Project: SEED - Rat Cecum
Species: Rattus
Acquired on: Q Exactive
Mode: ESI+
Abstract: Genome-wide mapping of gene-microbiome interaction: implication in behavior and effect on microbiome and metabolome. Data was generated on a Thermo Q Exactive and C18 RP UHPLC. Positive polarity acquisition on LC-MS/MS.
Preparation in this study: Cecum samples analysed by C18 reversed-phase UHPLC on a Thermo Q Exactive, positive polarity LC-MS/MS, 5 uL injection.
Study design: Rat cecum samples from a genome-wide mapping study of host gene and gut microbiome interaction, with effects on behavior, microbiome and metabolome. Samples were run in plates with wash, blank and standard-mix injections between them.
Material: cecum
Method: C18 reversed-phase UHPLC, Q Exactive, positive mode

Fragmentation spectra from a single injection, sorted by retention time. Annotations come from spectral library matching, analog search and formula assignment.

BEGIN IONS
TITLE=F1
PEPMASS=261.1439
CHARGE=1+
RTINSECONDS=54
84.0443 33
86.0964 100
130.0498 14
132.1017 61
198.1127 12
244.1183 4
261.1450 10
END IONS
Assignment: gamma-Glutamylleucine, C11H20N2O5, [M+H]+, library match (level 2). SMILES CC(C)CC(N=C(O)CCC(N)C(=O)O)C(=O)O Stereochemistry is not determined. (Organic acids and derivatives > Carboxylic acids and derivatives).
Peak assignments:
- m/z 84.0443 C4H6NO+
- m/z 86.0964 C5H12N+
- m/z 130.0498 C5H8NO3+
- m/z 132.1017 C6H14NO2+
- m/z 198.1127 C10H16NO3+ loss of CH5NO2
- m/z 244.1183 C11H18NO5+ loss of NH3
- m/z 261.1450 precursor

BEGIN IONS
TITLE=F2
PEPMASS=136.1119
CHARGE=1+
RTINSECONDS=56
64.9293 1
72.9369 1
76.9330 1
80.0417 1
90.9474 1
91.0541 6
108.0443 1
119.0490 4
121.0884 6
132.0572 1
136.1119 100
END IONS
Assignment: The ion is C9H14N+. Confidence 1.00.
Peak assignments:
- m/z 91.0541 C7H7+ loss of C2H7N
- m/z 121.0884 C8H11N+•
- m/z 136.1119 precursor

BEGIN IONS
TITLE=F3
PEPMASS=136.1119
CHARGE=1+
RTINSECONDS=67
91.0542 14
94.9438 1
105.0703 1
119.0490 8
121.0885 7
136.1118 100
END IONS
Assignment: The ion is C9H14N+. Confidence 1.00.
Peak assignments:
- m/z 91.0542 C7H7+ loss of C2H7N
- m/z 105.0703 C8H9+ loss of CH5N
- m/z 121.0885 C8H11N+•
- m/z 136.1118 precursor

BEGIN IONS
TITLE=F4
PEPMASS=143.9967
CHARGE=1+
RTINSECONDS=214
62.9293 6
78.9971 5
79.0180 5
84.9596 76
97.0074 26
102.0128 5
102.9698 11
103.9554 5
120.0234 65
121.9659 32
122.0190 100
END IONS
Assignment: Unassigned.

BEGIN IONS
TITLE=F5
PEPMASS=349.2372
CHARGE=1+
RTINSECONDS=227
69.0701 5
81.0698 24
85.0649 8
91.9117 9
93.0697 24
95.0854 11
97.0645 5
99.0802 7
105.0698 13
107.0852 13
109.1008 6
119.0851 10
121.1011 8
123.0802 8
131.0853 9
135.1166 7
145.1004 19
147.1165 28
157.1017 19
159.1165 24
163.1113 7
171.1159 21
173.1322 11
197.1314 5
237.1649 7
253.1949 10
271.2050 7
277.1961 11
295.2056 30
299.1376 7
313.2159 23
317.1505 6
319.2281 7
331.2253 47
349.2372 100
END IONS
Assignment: Likely formula C21H32O4 ([M+H]+, ion C21H33O4+). Confidence 0.72.
Structure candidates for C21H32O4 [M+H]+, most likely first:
- 21% Alfadolone, CC12CC(=O)C3C(CCC4CC(O)CCC43C)C1CCC2C(=O)CO
- 9% CC(=O)C1(O)CCC2C3CCC4CC(O)CCC4(C)C3C(=O)CC21C
- 7% CC(=O)C1CCC2C3CCC4CC(O)C(O)CC4(C)C3C(=O)CC12C
- 5% CC(=O)C1CCC2C3CC(=O)C4CC(O)C(O)CC4(C)C3CCC12C
- 5% CC(=O)C1(O)CCC2C3CC(=O)C4CC(O)CCC4(C)C3CCC21C
- 53% not listed
Peak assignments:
- m/z 69.0701 C5H9+
- m/z 81.0698 C6H9+
- m/z 85.0649 C5H9O+
- m/z 93.0697 C7H9+
- m/z 95.0854 C7H11+
- m/z 97.0645 C6H9O+
- m/z 99.0802 C6H11O+
- m/z 105.0698 C8H9+
- m/z 107.0852 C8H11+
- m/z 109.1008 C8H13+
- m/z 119.0851 C9H11+
- m/z 121.1011 C9H13+
- m/z 123.0802 C8H11O+
- m/z 131.0853 C10H11+
- m/z 135.1166 C10H15+
- m/z 145.1004 C11H13+
- m/z 147.1165 C11H15+
- m/z 157.1017 C12H13+
- m/z 159.1165 C12H15+
- m/z 163.1113 C11H15O+
- m/z 171.1159 C13H15+
- m/z 173.1322 C13H17+
- m/z 253.1949 C19H25+ loss of C2H8O4
- m/z 271.2050 C19H27O+ loss of C2H6O3
- m/z 295.2056 C21H27O+ loss of 3 H2O
- m/z 313.2159 C21H29O2+ loss of 2 H2O
- m/z 331.2253 C21H31O3+ loss of H2O
- m/z 349.2372 precursor

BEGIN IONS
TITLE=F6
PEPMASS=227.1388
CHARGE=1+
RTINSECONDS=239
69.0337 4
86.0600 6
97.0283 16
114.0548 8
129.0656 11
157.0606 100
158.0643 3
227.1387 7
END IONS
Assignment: Likely formula C11H18N2O3 ([M+H]+, ion C11H19N2O3+). Class: Azolidines. Confidence 1.00.
Structure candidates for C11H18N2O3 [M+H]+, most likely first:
- 30% pentobarbital, CCCC(C)C1(CC)C(=O)NC(=O)NC1=O
- 7% 5-ethyl-5-pentan-3-yl-1,3-diazinane-2,4,6-trione, CCC(CC)C1(CC)C(=O)NC(=O)NC1=O
- 4% Amobarbital, CCC1(CCC(C)C)C(=O)N=C(O)NC1=O
- 3% 5-ethyl-5-(2-methylbutan-2-yl)-1,3-diazinane-2,4,6-trione, CCC(C)(C)C1(CC)C(=O)NC(=O)NC1=O
- 56% not listed
Peak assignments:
- m/z 86.0600 C4H8NO+
- m/z 97.0283 C5H5O2+
- m/z 114.0548 C5H8NO2+
- m/z 129.0656 C5H9N2O2+ loss of C6H10O
- m/z 157.0606 C6H9N2O3+ loss of C5H10
- m/z 227.1387 precursor

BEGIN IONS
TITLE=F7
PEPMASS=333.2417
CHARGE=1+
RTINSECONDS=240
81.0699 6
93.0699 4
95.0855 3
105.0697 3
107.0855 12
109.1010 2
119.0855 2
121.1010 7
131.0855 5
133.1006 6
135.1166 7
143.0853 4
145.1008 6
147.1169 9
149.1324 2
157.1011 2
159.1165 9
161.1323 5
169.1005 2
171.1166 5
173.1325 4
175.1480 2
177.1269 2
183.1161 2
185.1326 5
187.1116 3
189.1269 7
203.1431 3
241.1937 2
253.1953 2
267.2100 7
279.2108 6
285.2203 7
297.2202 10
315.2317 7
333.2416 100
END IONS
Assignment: Level 3: C21H32O3 | [M+H]+ | Alfaxalone or isomer | CC(=O)C1CCC2C3CCC4CC(O)CCC4(C)C3C(=O)CC12C. Class: Lipids and lipid-like molecules > Steroids and steroid derivatives.
Peak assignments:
- m/z 81.0699 C6H9+
- m/z 93.0699 C7H9+
- m/z 95.0855 C7H11+
- m/z 105.0697 C8H9+
- m/z 107.0855 C8H11+
- m/z 109.1010 C8H13+
- m/z 119.0855 C9H11+
- m/z 121.1010 C9H13+
- m/z 131.0855 C10H11+
- m/z 133.1006 C10H13+
- m/z 135.1166 C10H15+
- m/z 143.0853 C11H11+
- m/z 145.1008 C11H13+
- m/z 147.1169 C11H15+
- m/z 149.1324 C11H17+
- m/z 157.1011 C12H13+
- m/z 159.1165 C12H15+
- m/z 171.1166 C13H15+
- m/z 173.1325 C13H17+
- m/z 183.1161 C14H15+
- m/z 185.1326 C14H17+
- m/z 279.2108 C21H27+ loss of 3 H2O
- m/z 297.2202 C21H29O+ loss of 2 H2O
- m/z 315.2317 C21H31O2+ loss of H2O
- m/z 333.2416 precursor

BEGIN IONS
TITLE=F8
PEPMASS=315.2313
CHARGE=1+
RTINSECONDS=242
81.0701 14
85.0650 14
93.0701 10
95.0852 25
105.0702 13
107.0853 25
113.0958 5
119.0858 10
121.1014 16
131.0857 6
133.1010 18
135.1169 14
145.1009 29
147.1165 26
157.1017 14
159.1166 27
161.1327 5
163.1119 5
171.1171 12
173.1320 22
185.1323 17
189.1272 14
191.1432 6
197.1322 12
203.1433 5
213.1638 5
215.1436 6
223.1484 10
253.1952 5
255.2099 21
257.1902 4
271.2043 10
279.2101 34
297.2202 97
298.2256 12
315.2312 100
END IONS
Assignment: The ion is C21H31O2+. Class: Steroids and steroid derivatives. Confidence 1.00.
Peak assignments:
- m/z 81.0701 C6H9+
- m/z 85.0650 C5H9O+
- m/z 93.0701 C7H9+
- m/z 95.0852 C7H11+
- m/z 105.0702 C8H9+
- m/z 107.0853 C8H11+
- m/z 113.0958 C7H13O+
- m/z 119.0858 C9H11+
- m/z 121.1014 C9H13+
- m/z 131.0857 C10H11+
- m/z 133.1010 C10H13+
- m/z 135.1169 C10H15+
- m/z 145.1009 C11H13+
- m/z 147.1165 C11H15+
- m/z 157.1017 C12H13+
- m/z 159.1166 C12H15+
- m/z 161.1327 C12H17+
- m/z 163.1119 C11H15O+
- m/z 171.1171 C13H15+
- m/z 173.1320 C13H17+
- m/z 185.1323 C14H17+
- m/z 189.1272 C13H17O+
- m/z 191.1432 C13H19O+
- m/z 197.1322 C15H17+
- m/z 203.1433 C14H19O+
- m/z 213.1638 C16H21+
- m/z 215.1436 C15H19O+
- m/z 253.1952 C19H25+ loss of C2H6O2
- m/z 255.2099 C19H27+ loss of C2H4O2
- m/z 257.1902 C18H25O+ loss of C3H6O
- m/z 271.2043 C19H27O+ loss of C2H4O
- m/z 279.2101 C21H27+ loss of 2 H2O
- m/z 297.2202 C21H29O+ loss of H2O
- m/z 315.2312 precursor

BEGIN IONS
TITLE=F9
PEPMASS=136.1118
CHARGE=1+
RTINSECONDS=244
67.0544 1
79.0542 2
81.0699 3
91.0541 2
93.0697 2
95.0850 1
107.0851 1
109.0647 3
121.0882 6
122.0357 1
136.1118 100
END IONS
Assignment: The ion is C9H14N+. Confidence 1.00.
Peak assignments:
- m/z 67.0544 C5H7+ loss of C4H7N
- m/z 79.0542 C6H7+ loss of C3H7N
- m/z 81.0699 C6H9+ loss of C3H5N
- m/z 91.0541 C7H7+ loss of C2H7N
- m/z 93.0697 C7H9+ loss of C2H5N
- m/z 95.0850 C7H11+ loss of C2H3N
- m/z 107.0851 C8H11+ loss of CH3N
- m/z 121.0882 C8H11N+•
- m/z 136.1118 precursor

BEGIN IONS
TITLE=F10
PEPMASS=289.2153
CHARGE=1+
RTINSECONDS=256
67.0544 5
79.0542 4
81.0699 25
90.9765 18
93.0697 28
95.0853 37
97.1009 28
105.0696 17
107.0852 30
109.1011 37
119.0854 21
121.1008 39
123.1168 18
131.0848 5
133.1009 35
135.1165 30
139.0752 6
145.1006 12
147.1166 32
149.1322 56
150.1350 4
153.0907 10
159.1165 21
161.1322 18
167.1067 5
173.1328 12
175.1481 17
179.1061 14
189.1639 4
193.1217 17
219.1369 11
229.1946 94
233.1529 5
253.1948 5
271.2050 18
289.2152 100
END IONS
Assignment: The ion is C19H29O2+. Confidence 1.00.
Peak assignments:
- m/z 67.0544 C5H7+
- m/z 79.0542 C6H7+
- m/z 81.0699 C6H9+
- m/z 93.0697 C7H9+
- m/z 95.0853 C7H11+
- m/z 97.1009 C7H13+
- m/z 105.0696 C8H9+
- m/z 107.0852 C8H11+
- m/z 109.1011 C8H13+
- m/z 119.0854 C9H11+
- m/z 121.1008 C9H13+
- m/z 123.1168 C9H15+
- m/z 131.0848 C10H11+
- m/z 133.1009 C10H13+
- m/z 135.1165 C10H15+
- m/z 139.0752 C8H11O2+
- m/z 145.1006 C11H13+
- m/z 147.1166 C11H15+
- m/z 149.1322 C11H17+
- m/z 153.0907 C9H13O2+
- m/z 159.1165 C12H15+
- m/z 161.1322 C12H17+
- m/z 167.1067 C10H15O2+
- m/z 173.1328 C13H17+
- m/z 175.1481 C13H19+
- m/z 179.1061 C11H15O2+
- m/z 189.1639 C14H21+
- m/z 193.1217 C12H17O2+ loss of C7H12
- m/z 219.1369 C14H19O2+ loss of C5H10
- m/z 229.1946 C17H25+ loss of C2H4O2
- m/z 233.1529 C15H21O2+ loss of C4H8
- m/z 253.1948 C19H25+ loss of 2 H2O
- m/z 271.2050 C19H27O+ loss of H2O
- m/z 289.2152 precursor

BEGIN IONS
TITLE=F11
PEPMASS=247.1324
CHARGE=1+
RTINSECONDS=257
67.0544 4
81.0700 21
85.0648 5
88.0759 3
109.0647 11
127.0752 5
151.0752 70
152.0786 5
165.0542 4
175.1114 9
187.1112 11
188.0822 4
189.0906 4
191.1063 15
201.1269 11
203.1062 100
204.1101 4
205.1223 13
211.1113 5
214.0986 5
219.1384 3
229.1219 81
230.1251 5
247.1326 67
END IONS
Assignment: The ion is C15H19O3+. Class: Benzopyrans. Confidence 1.00.
Peak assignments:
- m/z 67.0544 C5H7+
- m/z 81.0700 C6H9+
- m/z 85.0648 C5H9O+
- m/z 109.0647 C7H9O+
- m/z 127.0752 C7H11O2+
- m/z 151.0752 C9H11O2+ loss of C6H8O
- m/z 165.0542 C9H9O3+ loss of C6H10
- m/z 175.1114 C12H15O+ loss of C3H4O2
- m/z 187.1112 C13H15O+ loss of C2H4O2
- m/z 189.0906 C12H13O2+ loss of C3H6O
- m/z 191.1063 C12H15O2+ loss of C3H4O
- m/z 201.1269 C14H17O+ loss of CH2O2
- m/z 203.1062 C13H15O2+ loss of C2H4O
- m/z 205.1223 C13H17O2+ loss of C2H2O
- m/z 211.1113 C15H15O+ loss of 2 H2O
- m/z 229.1219 C15H17O2+ loss of H2O
- m/z 247.1326 precursor

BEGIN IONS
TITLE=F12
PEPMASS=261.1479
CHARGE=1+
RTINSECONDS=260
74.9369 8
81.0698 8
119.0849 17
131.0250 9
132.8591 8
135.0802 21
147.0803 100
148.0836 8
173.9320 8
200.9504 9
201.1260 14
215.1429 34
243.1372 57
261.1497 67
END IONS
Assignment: The ion is C16H21O3+. Confidence 1.00.
Peak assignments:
- m/z 81.0698 C6H9+
- m/z 119.0849 C9H11+
- m/z 135.0802 C9H11O+
- m/z 147.0803 C10H11O+
- m/z 215.1429 C15H19O+ loss of CH2O2
- m/z 243.1372 C16H19O2+ loss of H2O
- m/z 261.1497 precursor

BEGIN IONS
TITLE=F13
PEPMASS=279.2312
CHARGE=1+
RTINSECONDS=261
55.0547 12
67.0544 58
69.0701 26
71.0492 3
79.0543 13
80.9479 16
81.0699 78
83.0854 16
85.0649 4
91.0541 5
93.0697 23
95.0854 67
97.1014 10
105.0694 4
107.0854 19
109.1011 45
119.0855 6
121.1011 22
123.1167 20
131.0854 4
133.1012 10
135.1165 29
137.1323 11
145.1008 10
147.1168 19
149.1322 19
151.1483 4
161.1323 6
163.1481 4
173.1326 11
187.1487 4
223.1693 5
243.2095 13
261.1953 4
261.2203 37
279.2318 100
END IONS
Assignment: The ion is C18H31O2+. Class: Fatty Acyls. Confidence 1.00.
Peak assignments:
- m/z 55.0547 C4H7+
- m/z 67.0544 C5H7+
- m/z 69.0701 C5H9+
- m/z 71.0492 C4H7O+
- m/z 79.0543 C6H7+
- m/z 81.0699 C6H9+
- m/z 83.0854 C6H11+
- m/z 85.0649 C5H9O+
- m/z 91.0541 C7H7+
- m/z 93.0697 C7H9+
- m/z 95.0854 C7H11+
- m/z 97.1014 C7H13+
- m/z 105.0694 C8H9+
- m/z 107.0854 C8H11+
- m/z 109.1011 C8H13+
- m/z 119.0855 C9H11+
- m/z 121.1011 C9H13+
- m/z 123.1167 C9H15+
- m/z 131.0854 C10H11+
- m/z 133.1012 C10H13+
- m/z 135.1165 C10H15+
- m/z 137.1323 C10H17+
- m/z 145.1008 C11H13+
- m/z 147.1168 C11H15+
- m/z 149.1322 C11H17+
- m/z 151.1483 C11H19+
- m/z 161.1323 C12H17+
- m/z 163.1481 C12H19+
- m/z 223.1693 C14H23O2+ loss of C4H8
- m/z 243.2095 C18H27+ loss of 2 H2O
- m/z 261.2203 C18H29O+ loss of H2O
- m/z 279.2318 precursor

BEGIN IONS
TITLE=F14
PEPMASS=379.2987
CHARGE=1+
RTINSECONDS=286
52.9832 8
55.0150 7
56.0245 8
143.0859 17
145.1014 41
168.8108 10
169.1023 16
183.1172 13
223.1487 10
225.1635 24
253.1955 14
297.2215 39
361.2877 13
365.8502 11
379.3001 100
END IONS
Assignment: Ion formula probably C27H39O+. Confidence 0.63.
Peak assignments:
- m/z 143.0859 C11H11+
- m/z 145.1014 C11H13+
- m/z 183.1172 C14H15+
- m/z 223.1487 C17H19+
- m/z 225.1635 C17H21+
- m/z 253.1955 C19H25+
- m/z 297.2215 C21H29O+ loss of C6H10
- m/z 361.2877 C27H37+ loss of H2O
- m/z 379.3001 precursor

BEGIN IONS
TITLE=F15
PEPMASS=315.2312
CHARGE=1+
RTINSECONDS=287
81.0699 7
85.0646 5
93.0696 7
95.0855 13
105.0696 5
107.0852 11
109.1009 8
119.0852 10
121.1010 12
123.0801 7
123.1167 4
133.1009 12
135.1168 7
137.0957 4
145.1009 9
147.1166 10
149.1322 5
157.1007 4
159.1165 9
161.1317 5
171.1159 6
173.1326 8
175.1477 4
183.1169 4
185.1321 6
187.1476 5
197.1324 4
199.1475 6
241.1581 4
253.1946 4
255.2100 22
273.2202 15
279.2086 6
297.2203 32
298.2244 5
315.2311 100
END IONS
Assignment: The ion is C21H31O2+. Class: Steroids and steroid derivatives. Confidence 1.00.
Peak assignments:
- m/z 81.0699 C6H9+
- m/z 85.0646 C5H9O+
- m/z 93.0696 C7H9+
- m/z 95.0855 C7H11+
- m/z 105.0696 C8H9+
- m/z 107.0852 C8H11+
- m/z 109.1009 C8H13+
- m/z 119.0852 C9H11+
- m/z 121.1010 C9H13+
- m/z 123.0801 C8H11O+
- m/z 123.1167 C9H15+
- m/z 133.1009 C10H13+
- m/z 135.1168 C10H15+
- m/z 137.0957 C9H13O+
- m/z 145.1009 C11H13+
- m/z 147.1166 C11H15+
- m/z 149.1322 C11H17+
- m/z 157.1007 C12H13+
- m/z 159.1165 C12H15+
- m/z 161.1317 C12H17+
- m/z 171.1159 C13H15+
- m/z 173.1326 C13H17+
- m/z 175.1477 C13H19+
- m/z 183.1169 C14H15+
- m/z 185.1321 C14H17+
- m/z 187.1476 C14H19+
- m/z 197.1324 C15H17+
- m/z 199.1475 C15H19+
- m/z 241.1581 C17H21O+ loss of C4H10O
- m/z 253.1946 C19H25+ loss of C2H6O2
- m/z 255.2100 C19H27+ loss of C2H4O2
- m/z 273.2202 C19H29O+ loss of C2H2O
- m/z 297.2203 C21H29O+ loss of H2O
- m/z 315.2311 precursor

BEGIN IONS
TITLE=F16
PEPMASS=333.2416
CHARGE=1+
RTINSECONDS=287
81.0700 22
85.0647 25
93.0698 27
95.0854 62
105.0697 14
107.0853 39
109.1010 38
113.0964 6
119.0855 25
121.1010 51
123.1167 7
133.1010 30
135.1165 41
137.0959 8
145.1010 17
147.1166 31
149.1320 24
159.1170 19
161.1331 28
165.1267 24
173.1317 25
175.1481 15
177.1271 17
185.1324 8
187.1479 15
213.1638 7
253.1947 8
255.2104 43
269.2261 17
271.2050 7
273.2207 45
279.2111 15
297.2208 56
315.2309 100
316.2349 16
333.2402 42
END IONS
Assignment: Likely formula C21H32O3 ([M+H]+, ion C21H33O3+). Confidence 0.86.
Structure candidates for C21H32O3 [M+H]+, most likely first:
- 24% Alfaxalone, CC(=O)C1CCC2C3CCC4CC(O)CCC4(C)C3C(=O)CC12C
- 6% CC(=O)C1CCC2C3CCC4CCC(O)CC4(C)C3C(=O)CC12C
- 5% CC(=O)C1CCC2C3CCC4CCCC(O)C4(C)C3C(=O)CC12C
- 5% CC(=O)C1CCC2C3CCC4CC(O)C(=O)CC4(C)C3CCC12C
- 3% CC(=O)C1CCC2(C)C(CCC3C4CCC(=O)OC4(C)CCC32)C1 (in silico)
- 57% not listed
Peak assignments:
- m/z 81.0700 C6H9+
- m/z 85.0647 C5H9O+
- m/z 93.0698 C7H9+
- m/z 95.0854 C7H11+
- m/z 105.0697 C8H9+
- m/z 107.0853 C8H11+
- m/z 109.1010 C8H13+
- m/z 113.0964 C7H13O+
- m/z 119.0855 C9H11+
- m/z 121.1010 C9H13+
- m/z 123.1167 C9H15+
- m/z 133.1010 C10H13+
- m/z 135.1165 C10H15+
- m/z 137.0959 C9H13O+
- m/z 145.1010 C11H13+
- m/z 147.1166 C11H15+
- m/z 149.1320 C11H17+
- m/z 159.1170 C12H15+
- m/z 161.1331 C12H17+
- m/z 165.1267 C11H17O+
- m/z 173.1317 C13H17+
- m/z 175.1481 C13H19+
- m/z 177.1271 C12H17O+
- m/z 185.1324 C14H17+
- m/z 187.1479 C14H19+
- m/z 213.1638 C16H21+
- m/z 253.1947 C19H25+ loss of C2H8O3
- m/z 255.2104 C19H27+ loss of C2H6O3
- m/z 269.2261 C20H29+ loss of CH2O2 + H2O
- m/z 271.2050 C19H27O+ loss of C2H6O2
- m/z 273.2207 C19H29O+ loss of C2H4O2
- m/z 279.2111 C21H27+ loss of 3 H2O
- m/z 297.2208 C21H29O+ loss of 2 H2O
- m/z 315.2309 C21H31O2+ loss of H2O
- m/z 333.2402 precursor

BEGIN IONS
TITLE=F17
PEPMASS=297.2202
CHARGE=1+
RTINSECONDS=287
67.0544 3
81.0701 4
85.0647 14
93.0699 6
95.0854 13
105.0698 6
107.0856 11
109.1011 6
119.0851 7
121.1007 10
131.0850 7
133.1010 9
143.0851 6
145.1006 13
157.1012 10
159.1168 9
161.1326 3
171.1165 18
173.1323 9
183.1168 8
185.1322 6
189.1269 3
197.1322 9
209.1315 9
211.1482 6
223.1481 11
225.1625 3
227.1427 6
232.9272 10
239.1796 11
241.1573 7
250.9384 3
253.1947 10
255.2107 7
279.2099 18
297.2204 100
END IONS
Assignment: Ion formula probably C21H29O+. Confidence 0.65.
Peak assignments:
- m/z 67.0544 C5H7+
- m/z 81.0701 C6H9+
- m/z 85.0647 C5H9O+
- m/z 93.0699 C7H9+
- m/z 95.0854 C7H11+
- m/z 105.0698 C8H9+
- m/z 107.0856 C8H11+
- m/z 109.1011 C8H13+
- m/z 119.0851 C9H11+
- m/z 121.1007 C9H13+
- m/z 131.0850 C10H11+
- m/z 133.1010 C10H13+
- m/z 143.0851 C11H11+
- m/z 145.1006 C11H13+
- m/z 157.1012 C12H13+
- m/z 159.1168 C12H15+
- m/z 161.1326 C12H17+
- m/z 171.1165 C13H15+
- m/z 173.1323 C13H17+
- m/z 183.1168 C14H15+
- m/z 185.1322 C14H17+
- m/z 189.1269 C13H17O+
- m/z 197.1322 C15H17+
- m/z 209.1315 C16H17+ loss of C5H12O
- m/z 211.1482 C16H19+ loss of C5H10O
- m/z 223.1481 C17H19+ loss of C4H10O
- m/z 225.1625 C17H21+ loss of C4H8O
- m/z 227.1427 C16H19O+ loss of C5H10
- m/z 239.1796 C18H23+ loss of C3H6O
- m/z 241.1573 C17H21O+ loss of C4H8
- m/z 253.1947 C19H25+ loss of C2H4O
- m/z 255.2107 C19H27+ loss of C2H2O
- m/z 279.2099 C21H27+ loss of H2O
- m/z 297.2204 precursor

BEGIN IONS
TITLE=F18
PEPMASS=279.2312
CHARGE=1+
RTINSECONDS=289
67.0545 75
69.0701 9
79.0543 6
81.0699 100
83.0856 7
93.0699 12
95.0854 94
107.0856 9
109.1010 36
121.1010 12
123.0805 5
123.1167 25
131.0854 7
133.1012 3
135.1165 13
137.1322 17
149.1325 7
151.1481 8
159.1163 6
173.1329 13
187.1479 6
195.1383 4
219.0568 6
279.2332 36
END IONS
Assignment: The ion is C18H31O2+. Class: Fatty Acyls. Confidence 1.00.
Peak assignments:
- m/z 67.0545 C5H7+
- m/z 69.0701 C5H9+
- m/z 79.0543 C6H7+
- m/z 81.0699 C6H9+
- m/z 83.0856 C6H11+
- m/z 93.0699 C7H9+
- m/z 95.0854 C7H11+
- m/z 107.0856 C8H11+
- m/z 109.1010 C8H13+
- m/z 121.1010 C9H13+
- m/z 123.0805 C8H11O+
- m/z 123.1167 C9H15+
- m/z 131.0854 C10H11+
- m/z 135.1165 C10H15+
- m/z 137.1322 C10H17+
- m/z 149.1325 C11H17+
- m/z 151.1481 C11H19+
- m/z 279.2332 precursor
